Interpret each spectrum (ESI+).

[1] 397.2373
397.2402[1.000] <C25H33O4+ precursor>
199.1122[0.134] <C14H15O+>
171.1168[0.208] <C13H15+>
159.0805[0.139] <C11H11O+>
151.0755[0.175] <C9H11O2+>
145.1013[0.152]
131.0855[0.127] <C10H11+>
119.0860[0.121] <C9H11+>
105.0702[0.116] <C8H9+>
81.0706[0.117] <C6H9+>
Likely formula C25H32O4 ([M+H]+, ion C25H33O4+). Likely class: Prenol lipids. Estimated probability 0.81. RT = 481 s

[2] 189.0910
189.0909[1.000] <C12H13O2+ precursor>
174.0676[0.101] <C11H10O2+•>
145.0648[0.098] <C10H9O+ (C2H4O lost)>
143.0858[0.147] <C11H11+ (CH2O2 lost)>
128.0623[0.163] <C10H8+•>
119.0858[0.182] <C9H11+ (C3H2O2 lost)>
105.0703[0.462] <C8H9+ (C4H4O2 lost)>
97.0289[0.813] <C5H5O2+ (C7H8 lost)>
91.0548[0.090] <C7H7+ (C5H6O2 lost)>
79.0549[0.095] <C6H7+>
Ion formula C12H13O2+; adduct and structure open. Estimated probability 1.00. RT = 483 s

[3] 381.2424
381.2426[1.000] <C25H33O3+ precursor>
343.3400[0.194]
325.3296[0.236]
173.0962[0.270] <C12H13O+>
161.0961[0.130] <C11H13O+>
151.0755[0.128] <C9H11O2+>
145.1013[0.150]
119.0858[0.117] <C9H11+>
95.0497[0.209] <C6H7O+>
81.0705[0.125] <C6H9+>
Ion formula C25H33O3+; adduct and structure open. Estimated probability 0.96. RT = 486 s

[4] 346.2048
346.2048[0.540] <C17H32NO4S+ precursor>
328.1942[0.246] <C17H30NO3S+ (H2O lost)>
298.2013[0.426] <C16H28NO4+ (CH4S lost)>
194.0846[0.683] <C7H16NO3S+>
176.0740[1.000] <C7H14NO2S+>
159.0474[0.078] <C7H11O2S+>
158.0634[0.335] <C7H12NOS+>
135.0805[0.112] <C9H11O+>
128.0708[0.204] <C6H10NO2+>
110.0604[0.328] <C6H8NO+>
Best ion formula, uncertain: C17H32NO4S+. Estimated probability 0.87. RT = 487 s

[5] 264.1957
264.1956[0.546] <C16H26NO2+ precursor>
246.1850[0.347] <C16H24NO+ (H2O lost)>
170.1176[0.402] <C9H16NO2+ (C7H10 lost)>
147.1169[1.000] <C11H15+>
145.1013[0.254]
131.0857[0.677] <C10H11+>
119.0859[0.207] <C9H11+>
107.0860[0.374] <C8H11+>
105.0703[0.216] <C8H9+>
79.0549[0.334] <C6H7+>
Ion formula C16H26NO2+; adduct and structure open. Estimated probability 1.00. RT = 488 s

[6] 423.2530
423.2533[1.000] <C27H35O4+ precursor>
197.1325[0.133] <C15H17+>
165.0911[0.134] <C10H13O2+>
157.1013[0.152]
151.0755[0.167] <C9H11O2+>
145.1013[0.186]
143.0856[0.129] <C11H11+>
119.0857[0.146] <C9H11+>
105.0703[0.135] <C8H9+>
93.0704[0.131] <C7H9+>
Ion formula C27H35O4+; adduct and structure open. Estimated probability 0.97. RT = 489 s

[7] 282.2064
264.1957[0.960] <C16H26NO2+ (H2O lost)>
246.1853[0.330] <C16H24NO+ (2 H2O lost)>
170.1176[0.472] <C9H16NO2+>
149.0962[0.222] <C10H13O+>
147.1169[1.000] <C11H15+>
145.1013[0.259]
142.0864[0.221] <C7H12NO2+>
131.0857[0.525] <C10H11+>
107.0859[0.557] <C8H11+>
79.0549[0.395] <C6H7+>
Likely formula C16H27NO3 ([M+H]+, ion C16H28NO3+). Estimated probability 0.85. RT = 492 s

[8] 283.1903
223.1692[0.687] <C14H23O2+ (C2H4O2 lost)>
205.1587[0.456] <C14H21O+ (C2H6O3 lost)>
187.1481[0.144] <C14H19+ (C2H8O4 lost)>
167.1067[0.122] <C10H15O2+>
147.1168[1.000] <C11H15+>
145.1012[0.219]
121.1014[0.658]
119.0857[0.123] <C9H11+>
105.0703[0.146] <C8H9+>
85.0654[0.167] <C5H9O+>
Likely formula C16H26O4 ([M+H]+, ion C16H27O4+). Estimated probability 0.90. RT = 500 s

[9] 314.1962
237.1485[1.000] <C14H21O3+ (C2H7NO2 lost)>
223.1328[0.070] <C13H19O3+ (C3H9NO2 lost)>
219.1380[0.242] <C14H19O2+ (C2H9NO3 lost)>
201.1275[0.083] <C14H17O+>
191.1432[0.048] <C13H19O+>
173.1326[0.448] <C13H17+>
163.1118[0.279] <C11H15O+>
145.1013[0.197]
133.1013[0.090]
121.1014[0.088]
Ion formula C16H28NO5+; adduct and structure open. Estimated probability 1.00. RT = 500 s

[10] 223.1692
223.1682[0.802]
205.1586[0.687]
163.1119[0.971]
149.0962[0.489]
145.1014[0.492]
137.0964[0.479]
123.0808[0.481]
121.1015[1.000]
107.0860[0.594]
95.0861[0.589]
Unassigned. RT = 501 s

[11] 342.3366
342.3367[1.000] <C21H44NO2+ precursor>
324.3261[0.674] <C21H42NO+ (H2O lost)>
306.3154[0.051]
294.3157[0.078] <C20H40N+ (CH4O2 lost)>
123.1170[0.035] <C9H15+>
109.1016[0.088] <C8H13+>
97.1016[0.041] <C7H13+>
95.0861[0.119] <C7H11+>
83.0861[0.047] <C6H11+>
81.0705[0.115] <C6H9+>
Likely formula C21H43NO2 ([M+H]+, ion C21H44NO2+). Estimated probability 0.96. RT = 506 s

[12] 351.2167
155.1067[1.000] <C9H15O2+>
145.1010[0.032]
137.0962[0.039]
131.0857[0.030]
121.0650[0.059] <C8H9O+>
113.0964[0.532] <C7H13O+>
97.0653[0.251] <C6H9O+>
95.0860[0.150] <C7H11+>
93.0705[0.033]
81.0705[0.033]
Ion formula C20H31O5+; adduct and structure open. Estimated probability 0.99. RT = 509 s

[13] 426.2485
391.2120[1.000] <C22H31O6+ (H2O + NH3 lost)>
373.2014[0.286] <C22H29O5+ (2 H2O + NH3 lost)>
355.1904[0.109] <C22H27O4+ (H9NO3 lost)>
347.2221[0.141] <C21H31O4+ (CH5NO3 lost)>
273.1479[0.108]
181.1225[0.266] <C11H17O2+>
163.1121[0.132] <C11H15O+>
121.1015[0.118]
119.0858[0.116] <C9H11+>
100.1001[0.159]
Likely formula C22H32O7 ([M+NH4]+, ion C22H36NO7+). Estimated probability 0.99. RT = 512 s

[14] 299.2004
299.2008[1.000] <C20H27O2+ precursor>
257.1898[0.097] <C18H25O+ (C2H2O lost)>
256.1822[0.133] <C18H24O+•>
229.1223[0.080] <C15H17O2+ (C5H10 lost)>
171.1170[0.060] <C13H15+>
161.1325[0.054] <C12H17+>
157.1013[0.064]
143.0856[0.058] <C11H11+>
95.0861[0.078] <C7H11+>
93.0704[0.055] <C7H9+>
Ion formula C20H27O2+; adduct and structure open. Estimated probability 1.00. RT = 517 s

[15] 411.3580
411.3581[1.000] <C24H47N2O3+ precursor>
393.3476[0.503] <C24H45N2O2+ (H2O lost)>
375.3370[0.293] <C24H43N2O+ (2 H2O lost)>
363.3367[0.088]
322.3103[0.082] <C21H40NO+ (C3H7NO2 lost)>
304.2998[0.078] <C21H38N+>
239.2117[0.326] <C14H27N2O+>
109.1015[0.110] <C8H13+>
95.0860[0.153] <C7H11+>
81.0705[0.128] <C6H9+>
Ion formula C24H47N2O3+; adduct and structure open. Estimated probability 0.97. RT = 519 s

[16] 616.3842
616.3890[0.576] <C35H54NO8+ precursor>
598.3746[1.000] <C35H52NO7+ (H2O lost)>
275.2225[0.227] <C15H31O4+>
257.2112[0.850] <C15H29O3+>
184.0732[0.389] <C9H12O4+•>
172.0605[0.246] <C7H10NO4+>
104.1075[0.333] <C5H14NO+>
96.0448[0.218] <C5H6NO+>
95.0861[0.237] <C7H11+>
81.0707[0.213] <C6H9+>
Formula only (level 4): C35H53NO8, [M+H]+. RT = 520 s

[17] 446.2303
305.2114[1.000] <C19H29O3+>
133.1010[0.327]
119.0856[0.290] <C9H11+>
107.0859[0.259] <C8H11+>
105.0703[0.326] <C8H9+>
95.0860[0.259] <C7H11+>
93.0705[0.382] <C7H9+>
91.0547[0.473] <C7H7+>
81.0706[0.269] <C6H9+>
79.0550[0.302] <C6H7+>
LPE 16:4, C21H36NO7P, [M+H]+; lysophosphatidylethanolamine by its class-specific fragments. Double-bond position and branching are not determined. RT = 521 s

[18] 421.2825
280.2634[0.105] <C18H34NO+>
262.2530[1.000] <C18H32N+>
245.2266[0.060] <C18H29+>
142.0264[0.082] <C2H9NO4P+>
133.1014[0.051]
119.0858[0.063] <C9H11+>
94.0656[0.349] <C6H8N+>
93.0704[0.056] <C7H9+>
81.0705[0.051] <C6H9+>
80.0501[0.060] <C5H6N+>
Likely formula C20H41N2O5P ([M+H]+, ion C20H42N2O5P+). Likely class: Organic phosphoric acids and derivatives. Estimated probability 0.98. RT = 522 s.
Structure candidates for C20H41N2O5P [M+H]+, most likely first: CCCCCCCCCC=CCCC=CC(O)C(N)COP(=O)(O)OCCN (in silico): 16%; none of these: 84%

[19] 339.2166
339.2186[0.632] <C19H31O5+ precursor>
321.2067[1.000] <C19H29O4+ (H2O lost)>
293.2112[0.697] <C18H29O3+ (CH2O2 lost)>
163.1482[0.907] <C12H19+>
121.1015[0.428]
113.0602[0.389] <C6H9O2+>
107.0860[0.512] <C8H11+>
95.0861[0.458] <C7H11+>
93.0705[0.304] <C7H9+>
81.0705[0.496] <C6H9+>
Ion formula C19H31O5+; adduct and structure open. Estimated probability 1.00. RT = 525 s

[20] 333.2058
333.2064[1.000] <C20H29O4+ precursor>
315.1959[0.649] <C20H27O3+ (H2O lost)>
315.1593[0.431]
297.1852[0.501] <C20H25O2+ (2 H2O lost)>
159.1170[0.401] <C12H15+>
145.1012[0.500]
135.0805[0.401] <C9H11O+>
119.0857[0.395] <C9H11+>
107.0858[0.480] <C8H11+>
95.0860[0.437] <C7H11+>
Level 3: related to the [M+H-H2O]+ ion of 12,15-dihydroxy-7-methyl-8-oxabicyclo[11.3.0]hexadeca-2,10-dien-9-one, CC1CCCC=CC2CC(O)CC2C(O)C=CC(=O)O1, with +C4H6O (+70.0419 Da). Ion formula C20H29O4+. The formula is firmer than the structure. RT = 528 s

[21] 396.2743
143.0704[0.700] <C7H11O3+>
131.0858[0.545] <C10H11+>
125.0599[0.724] <C7H9O2+>
119.0858[0.700] <C9H11+>
117.0702[0.470] <C9H9+>
105.0704[0.471] <C8H9+>
95.0496[1.000] <C6H7O+>
93.0704[0.550] <C7H9+>
91.0548[0.522] <C7H7+>
79.0549[0.759] <C6H7+>
Likely formula C22H34O5 ([M+NH4]+, ion C22H38NO5+). Estimated probability 0.84. RT = 529 s

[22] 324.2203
324.2205[0.254] <C15H34NO4S+ precursor>
307.1904[0.168]
306.2098[1.000] <C15H32NO3S+ (H2O lost)>
289.1792[0.150]
233.1535[0.129]
224.2371[0.131] <C15H30N+ (H4O4S lost)>
124.0066[0.664] <C2H6NO3S+>
109.1017[0.132] <C8H13+>
95.0861[0.190] <C7H11+>
81.0706[0.158] <C6H9+>
Likely formula C15H33NO4S ([M+H]+, ion C15H34NO4S+). Likely class: Organic sulfonic acids and derivatives. Estimated probability 0.95. RT = 535 s.
Structure candidates for C15H33NO4S [M+H]+, most likely first: CCCCCCCCCCCCC(O)C(N)CS(=O)(=O)O (in silico): 13%; CC(C)CCCCCCCCCC(O)C(N)CS(=O)(=O)O (in silico): 3%; none of these: 84%

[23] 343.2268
305.1748[0.921]
207.1386[0.831] <C13H19O2+>
133.1013[0.726]
131.0857[0.805] <C10H11+>
119.0859[1.000] <C9H11+>
107.0858[0.771] <C8H11+>
105.0703[0.730] <C8H9+>
93.0704[0.791] <C7H9+>
91.0547[0.811] <C7H7+>
81.0705[0.795] <C6H9+>
Ion formula C22H31O3+; adduct and structure open. Estimated probability 1.00. RT = 537 s

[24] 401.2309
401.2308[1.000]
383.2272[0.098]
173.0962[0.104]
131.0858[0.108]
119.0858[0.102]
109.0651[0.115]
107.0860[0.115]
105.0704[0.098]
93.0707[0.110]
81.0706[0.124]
Unknown. RT = 542 s

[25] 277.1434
277.1440[0.910] <C16H21O4+ precursor>
259.1695[0.316]
259.1334[0.802] <C16H19O3+ (H2O lost)>
241.1223[0.307] <C16H17O2+ (2 H2O lost)>
231.1380[1.000] <C15H19O2+ (CH2O2 lost)>
219.1021[0.272] <C13H15O3+ (C3H6O lost)>
217.1223[0.427] <C14H17O2+ (C2H4O2 lost)>
203.1066[0.292] <C13H15O2+ (C3H6O2 lost)>
189.0913[0.381] <C12H13O2+ (C4H8O2 lost)>
165.0911[0.289] <C10H13O2+>
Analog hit: artemisinin | CC1CCC2C(C)C(=O)OC3OC4(C)CCC1C32OO4 | [M+H-H2O]+ | delta +12.0000 | +C. Ion formula C16H21O4+. The scaffold is a hypothesis. RT = 543 s

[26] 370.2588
165.1276[0.398] <C11H17O+>
149.0962[0.432] <C10H13O+>
135.0806[0.426] <C9H11O+>
109.1015[0.391] <C8H13+>
109.0652[1.000] <C7H9O+>
107.0859[0.550] <C8H11+>
95.0861[0.609] <C7H11+>
95.0496[0.422] <C6H7O+>
93.0704[0.451] <C7H9+>
83.0861[0.429] <C6H11+>
Likely formula C20H32O5 ([M+NH4]+, ion C20H36NO5+). Estimated probability 0.94. RT = 546 s

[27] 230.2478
230.2478[0.126] <C14H32NO+ precursor>
212.2374[1.000] <C14H30N+ (H2O lost)>
111.1172[0.021]
97.1017[0.076] <C7H13+>
83.0861[0.105] <C6H11+>
Ion formula C14H32NO+; adduct and structure open. Estimated probability 1.00. RT = 546 s

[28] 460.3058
280.2635[1.000] <C18H34NO+>
147.1169[0.334] <C11H15+>
119.0858[0.466] <C9H11+>
107.0860[0.303] <C8H11+>
95.0861[0.467] <C7H11+>
95.0497[0.299] <C6H7O+>
93.0704[0.491] <C7H9+>
91.0548[0.493] <C7H7+>
81.0705[0.368] <C6H9+>
79.0549[0.293] <C6H7+>
Ion formula C27H42NO5+; adduct and structure open. Estimated probability 0.99. RT = 547 s

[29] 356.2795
219.1380[0.125]
209.1170[0.075]
149.0963[0.090] <C10H13O+>
145.1011[0.097]
112.0759[0.094] <C6H10NO+>
109.0652[1.000] <C7H9O+>
107.0858[0.076] <C8H11+>
94.0657[0.093] <C6H8N+>
82.0658[0.146] <C5H8N+>
80.0502[0.075] <C5H6N+>
Ion formula C20H38NO4+; adduct and structure open. Estimated probability 0.94. RT = 554 s

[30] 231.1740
231.1742[1.000] <C16H23O+ precursor>
213.1637[0.461] <C16H21+ (H2O lost)>
171.1169[0.173] <C13H15+ (C3H8O lost)>
147.1168[0.294] <C11H15+ (C5H8O lost)>
145.1012[0.146]
133.1013[0.272]
131.0856[0.167] <C10H11+>
119.0858[0.129] <C9H11+>
105.0703[0.203] <C8H9+>
91.0547[0.128] <C7H7+>
Ion formula C16H23O+; adduct and structure open. Estimated probability 1.00. RT = 559 s

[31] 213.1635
213.1637[1.000] <C16H21+ precursor>
185.1323[0.078] <C14H17+ (C2H4 lost)>
171.1169[0.262] <C13H15+ (C3H6 lost)>
157.1012[0.161]
145.1012[0.115]
143.0855[0.094] <C11H11+ (C5H10 lost)>
131.0857[0.158] <C10H11+ (C6H10 lost)>
129.0700[0.062] <C10H9+ (C6H12 lost)>
119.0857[0.062] <C9H11+ (C7H10 lost)>
117.0699[0.061] <C9H9+ (C7H12 lost)>
Ion formula C16H21+; adduct and structure open. Estimated probability 1.00. RT = 559 s

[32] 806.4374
303.2530[0.375] <C17H35O4+>
285.2423[1.000] <C17H33O3+>
211.2055[0.187] <C14H27O+>
163.0601[0.216] <C6H11O5+>
145.0496[0.283] <C6H9O4+>
127.0391[0.216] <C6H7O3+>
97.0289[0.160] <C5H5O2+>
95.0860[0.135] <C7H11+>
91.0396[0.207] <C3H7O3+>
85.0290[0.304] <C4H5O2+>
Likely formula C35H64O19 ([M+NH4]+, ion C35H68NO19+). Estimated probability 0.96. RT = 561 s

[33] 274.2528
274.2527[1.000] <C19H32N+ precursor>
164.1435[0.432] <C11H18N+>
138.1277[0.212] <C9H16N+>
119.0858[0.362] <C9H11+>
109.1015[0.237] <C8H13+>
107.0860[0.203] <C8H11+>
105.0703[0.328] <C8H9+>
95.0860[0.400] <C7H11+>
93.0704[0.207] <C7H9+>
81.0705[0.497] <C6H9+>
Likely formula C19H31N ([M+H]+, ion C19H32N+). Estimated probability 0.75. RT = 562 s

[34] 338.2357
321.2062[0.373]
321.1692[0.468]
320.2256[1.000] <C16H34NO3S+ (H2O lost)>
303.1956[0.593]
275.2011[0.406]
124.0065[0.690] <C2H6NO3S+>
109.1018[0.417] <C8H13+>
107.0861[0.312] <C8H11+>
95.0861[0.573] <C7H11+>
81.0706[0.302] <C6H9+>
Likely formula C16H35NO4S ([M+H]+, ion C16H36NO4S+). Estimated probability 0.95. RT = 568 s.
Structure candidates for C16H35NO4S [M+H]+, most likely first: CCCCCCCCCCCCCC(O)C(N)CS(=O)(=O)O (in silico): 12%; none of these: 88%

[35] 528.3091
528.3140[0.099] <C27H47NO7P+ precursor>
184.0734[1.000] <C5H15NO4P+>
125.0002[0.090] <C2H6O4P+>
121.1018[0.058]
105.0704[0.066] <C8H9+>
104.1075[0.647] <C5H14NO+>
95.0862[0.069] <C7H11+>
93.0703[0.069] <C7H9+>
91.0548[0.065] <C7H7+>
86.0970[0.171] <C5H12N+>
Fragments are those of a lysophosphatidylcholine. Mass fits LPC 19:5, C27H46NO7P, as [M+H]+. RT = 572 s

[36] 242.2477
242.2477[1.000] <C15H32NO+ precursor>
224.2366[0.050]
144.1382[0.055] <C8H18NO+ (C7H14 lost)>
132.0526[0.042]
123.1169[0.031] <C9H15+>
109.1015[0.083] <C8H13+>
97.1016[0.043] <C7H13+>
95.0859[0.171] <C7H11+>
83.0860[0.064] <C6H11+>
81.0704[0.110] <C6H9+>
Likely formula C15H31NO ([M+H]+, ion C15H32NO+). Estimated probability 0.92. RT = 584 s.
Structure candidates for C15H31NO [M+H]+, most likely first: 2-aminopentadec-4-en-1-ol, CCCCCCCCCCC=CCC(N)CO: 31%; 15-aminopentadecan-2-one, CC(=O)CCCCCCCCCCCCCN: 20%; none of these: 49%

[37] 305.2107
305.2113[0.166] <C19H29O3+ precursor>
245.1537[0.161] <C16H21O2+ (C3H8O lost)>
161.0960[0.099] <C11H13O+>
137.0598[1.000] <C8H9O2+>
111.0444[0.144] <C6H7O2+>
109.1015[0.096] <C8H13+>
107.0860[0.097] <C8H11+>
95.0860[0.135] <C7H11+>
84.0814[0.174]
81.0705[0.172] <C6H9+>
Level 4: C19H29O3+. RT = 587 s

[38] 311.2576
311.2581[1.000] <C19H35O3+ precursor>
135.1169[0.195] <C10H15+>
121.1014[0.235]
107.0860[0.156] <C8H11+>
105.0340[0.139] <C7H5O+>
97.1017[0.191] <C7H13+>
95.0860[0.274] <C7H11+>
93.0704[0.190] <C7H9+>
83.0861[0.263] <C6H11+>
81.0705[0.335] <C6H9+>
Ion formula C19H35O3+; adduct and structure open. Likely class: Glycerolipids. Estimated probability 1.00. RT = 595 s

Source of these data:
Source given for the study: environmental samples
Instrument: Q Exactive
Preparation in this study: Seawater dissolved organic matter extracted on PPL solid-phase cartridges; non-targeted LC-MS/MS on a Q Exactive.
Extract: PPL solid-phase extraction
Setting: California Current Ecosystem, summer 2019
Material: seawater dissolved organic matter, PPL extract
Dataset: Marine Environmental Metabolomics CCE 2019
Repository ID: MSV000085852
